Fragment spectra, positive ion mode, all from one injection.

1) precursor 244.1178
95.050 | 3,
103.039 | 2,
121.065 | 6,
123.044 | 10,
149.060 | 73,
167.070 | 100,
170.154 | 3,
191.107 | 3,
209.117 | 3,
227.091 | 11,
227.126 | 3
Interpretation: C11H18NO5+; most likely C11H14O5 as [M+NH4]+. No structure assigned. RT 335 s.
Peak assignments: 227.091 C11H15O5+ (NH3 lost); 167.070 C9H11O3+ (C2H7NO2 lost); 149.060 C9H9O2+ (C2H9NO3 lost); 123.044 C7H7O2+ (C4H11NO3 lost); 121.065 C8H9O+ (C3H9NO4 lost)
Candidates for C11H14O5 [M+NH4]+, with the chance of each: CC(=O)OC12COC3OC4CC(CC1O4)C32, p=14%; CC(=O)OC1COC2OCC3=CC(O)C1C32, p=8%; something else, p=78%

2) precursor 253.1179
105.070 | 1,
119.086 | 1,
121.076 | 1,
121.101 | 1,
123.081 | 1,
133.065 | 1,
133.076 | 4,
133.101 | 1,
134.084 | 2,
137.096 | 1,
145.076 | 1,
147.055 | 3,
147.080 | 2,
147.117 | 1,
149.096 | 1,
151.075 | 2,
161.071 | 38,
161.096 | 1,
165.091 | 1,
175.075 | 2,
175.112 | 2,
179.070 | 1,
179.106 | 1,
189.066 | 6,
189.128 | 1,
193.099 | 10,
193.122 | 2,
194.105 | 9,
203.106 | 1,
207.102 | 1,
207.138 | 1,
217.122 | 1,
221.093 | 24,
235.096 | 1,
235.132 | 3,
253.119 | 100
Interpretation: C12H17N2O4+; most likely C12H16N2O4 as [M+H]+. No structure assigned. RT 336 s.
Peak assignments: 253.119 precursor; 221.093 C11H13N2O3+ (CH4O lost); 194.105 C10H14N2O2+•; 193.099 C10H13N2O2+ (C2H4O2 lost); 189.066 C10H9N2O2+ (C2H8O2 lost); 175.075 C11H11O2+ (CH6N2O2 lost); 161.071 C9H9N2O+ (C3H8O3 lost); 151.075 C9H11O2+ (C3H6N2O2 lost); 147.080 C10H11O+ (C2H6N2O3 lost); 147.055 C8H7N2O+ (C4H10O3 lost); 133.076 C8H9N2+ (C4H8O4 lost)
Candidates for C12H16N2O4 [M+H]+, with the chance of each: methyl 3-[5-(3-methoxy-3-oxopropyl)pyrazin-2-yl]propanoate, COC(=O)CCc1cnc(CCC(=O)OC)cn1, p=11%; something else, p=89%

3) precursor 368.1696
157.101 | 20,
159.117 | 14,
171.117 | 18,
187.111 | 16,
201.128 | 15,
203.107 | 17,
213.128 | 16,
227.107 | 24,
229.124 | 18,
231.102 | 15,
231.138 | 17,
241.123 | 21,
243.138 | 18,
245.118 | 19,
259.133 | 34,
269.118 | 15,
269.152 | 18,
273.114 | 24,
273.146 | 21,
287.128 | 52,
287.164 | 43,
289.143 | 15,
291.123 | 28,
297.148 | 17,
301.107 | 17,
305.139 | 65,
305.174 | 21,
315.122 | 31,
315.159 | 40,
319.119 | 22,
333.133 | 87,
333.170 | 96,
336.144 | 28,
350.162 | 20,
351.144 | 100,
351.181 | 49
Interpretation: Ion formula C18H26NO7+; adduct and structure open. RT 338 s.
Peak assignments: 351.144 C18H23O7+ (NH3 lost); 336.144 C17H22NO6+ (CH4O lost); 319.119 C17H19O6+ (CH7NO lost); 305.139 C17H21O5+ (CH5NO2 lost); 301.107 C17H17O5+ (CH9NO2 lost); 291.123 C16H19O5+ (C2H7NO2 lost); 289.143 C17H21O4+ (CH5NO3 lost); 287.128 C17H19O4+ (CH7NO3 lost); 273.114 C16H17O4+ (C2H9NO3 lost); 269.118 C17H17O3+ (CH9NO4 lost); 259.133 C16H19O3+ (C2H7NO4 lost); 245.118 C15H17O3+ (C3H9NO4 lost); 243.138 C16H19O2+ (C2H7NO5 lost); 241.123 C16H17O2+ (C2H9NO5 lost); 231.138 C15H19O2+ (C3H7NO5 lost); 231.102 C14H15O3+ (C4H11NO4 lost); 227.107 C15H15O2+ (C3H11NO5 lost); 213.128 C15H17O+ (C3H9NO6 lost); 203.107 C13H15O2+ (C5H11NO5 lost); 201.128 C14H17O+ (C4H9NO6 lost); 171.117 C13H15+ (C5H11NO7 lost); 159.117 C12H15+; 157.101 C12H13+

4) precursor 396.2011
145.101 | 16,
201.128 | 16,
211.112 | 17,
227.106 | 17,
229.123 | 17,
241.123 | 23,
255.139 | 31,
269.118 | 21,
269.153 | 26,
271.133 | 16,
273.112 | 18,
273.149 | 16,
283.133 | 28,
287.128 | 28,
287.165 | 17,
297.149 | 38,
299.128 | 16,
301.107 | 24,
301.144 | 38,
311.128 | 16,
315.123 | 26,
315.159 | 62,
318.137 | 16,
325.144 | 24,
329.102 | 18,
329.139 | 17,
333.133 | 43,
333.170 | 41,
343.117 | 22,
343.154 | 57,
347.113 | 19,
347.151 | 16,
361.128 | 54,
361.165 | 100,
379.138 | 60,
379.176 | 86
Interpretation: C20H30NO7+; most likely C20H26O7 as [M+NH4]+. No structure assigned. RT 339 s.
Peak assignments: 379.176 C20H27O7+ (NH3 lost); 361.165 C20H25O6+ (H2O + NH3 lost); 347.151 C19H23O6+ (CH7NO lost); 343.154 C20H23O5+ (2 H2O + NH3 lost); 333.170 C19H25O5+ (CH5NO2 lost); 329.139 C19H21O5+ (CH9NO2 lost); 325.144 C20H21O4+ (H9NO3 lost); 315.159 C19H23O4+ (CH7NO3 lost); 315.123 C18H19O5+ (C2H11NO2 lost); 311.128 C19H19O4+ (CH11NO3 lost); 301.144 C18H21O4+ (C2H9NO3 lost); 301.107 C17H17O5+ (C3H13NO2 lost); 299.128 C18H19O4+ (C2H11NO3 lost); 297.149 C19H21O3+ (CH9NO4 lost); 287.165 C18H23O3+ (C2H7NO4 lost); 287.128 C17H19O4+ (C3H11NO3 lost); 283.133 C18H19O3+ (C2H11NO4 lost); 273.149 C17H21O3+ (C3H9NO4 lost); 271.133 C17H19O3+ (C3H11NO4 lost); 269.118 C17H17O3+ (C3H13NO4 lost); 255.139 C17H19O2+ (C3H11NO5 lost); 229.123 C15H17O2+ (C5H13NO5 lost); 211.112 C15H15O+ (C5H15NO6 lost); 201.128 C14H17O+ (C6H13NO6 lost); 145.101 C11H13+

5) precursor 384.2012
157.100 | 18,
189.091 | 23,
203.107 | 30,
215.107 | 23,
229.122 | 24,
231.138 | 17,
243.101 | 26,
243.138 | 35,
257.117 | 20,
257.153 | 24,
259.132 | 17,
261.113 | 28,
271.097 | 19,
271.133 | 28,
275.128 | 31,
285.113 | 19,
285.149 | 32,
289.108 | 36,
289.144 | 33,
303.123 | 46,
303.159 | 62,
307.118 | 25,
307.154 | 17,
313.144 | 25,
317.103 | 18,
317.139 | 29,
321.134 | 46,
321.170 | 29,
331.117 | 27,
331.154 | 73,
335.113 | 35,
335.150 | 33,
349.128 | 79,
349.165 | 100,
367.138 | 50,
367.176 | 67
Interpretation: C19H30NO7+; most likely C19H26O7 as [M+NH4]+. No structure assigned. RT 340 s.
Peak assignments: 367.176 C19H27O7+ (NH3 lost); 349.165 C19H25O6+ (H2O + NH3 lost); 335.150 C18H23O6+ (CH7NO lost); 331.154 C19H23O5+ (2 H2O + NH3 lost); 321.170 C18H25O5+ (CH5NO2 lost); 321.134 C17H21O6+ (C2H9NO lost); 317.139 C18H21O5+ (CH9NO2 lost); 313.144 C19H21O4+ (H9NO3 lost); 307.154 C17H23O5+ (C2H7NO2 lost); 307.118 C16H19O6+ (C3H11NO lost); 303.159 C18H23O4+ (CH7NO3 lost); 303.123 C17H19O5+ (C2H11NO2 lost); 289.144 C17H21O4+ (C2H9NO3 lost); 289.108 C16H17O5+ (C3H13NO2 lost); 285.149 C18H21O3+ (CH9NO4 lost); 285.113 C17H17O4+ (C2H13NO3 lost); 275.128 C16H19O4+ (C3H11NO3 lost); 271.097 C16H15O4+ (C3H15NO3 lost); 257.153 C17H21O2+ (C2H9NO5 lost); 257.117 C16H17O3+ (C3H13NO4 lost); 243.138 C16H19O2+ (C3H11NO5 lost); 231.138 C15H19O2+ (C4H11NO5 lost); 203.107 C13H15O2+ (C6H15NO5 lost); 189.091 C12H13O2+ (C7H17NO5 lost)

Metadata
Instrument: Q Exactive
This injection: run type: pooled QC; method: acidic mobile phase
Dataset: 2D-DOM I
Keywords: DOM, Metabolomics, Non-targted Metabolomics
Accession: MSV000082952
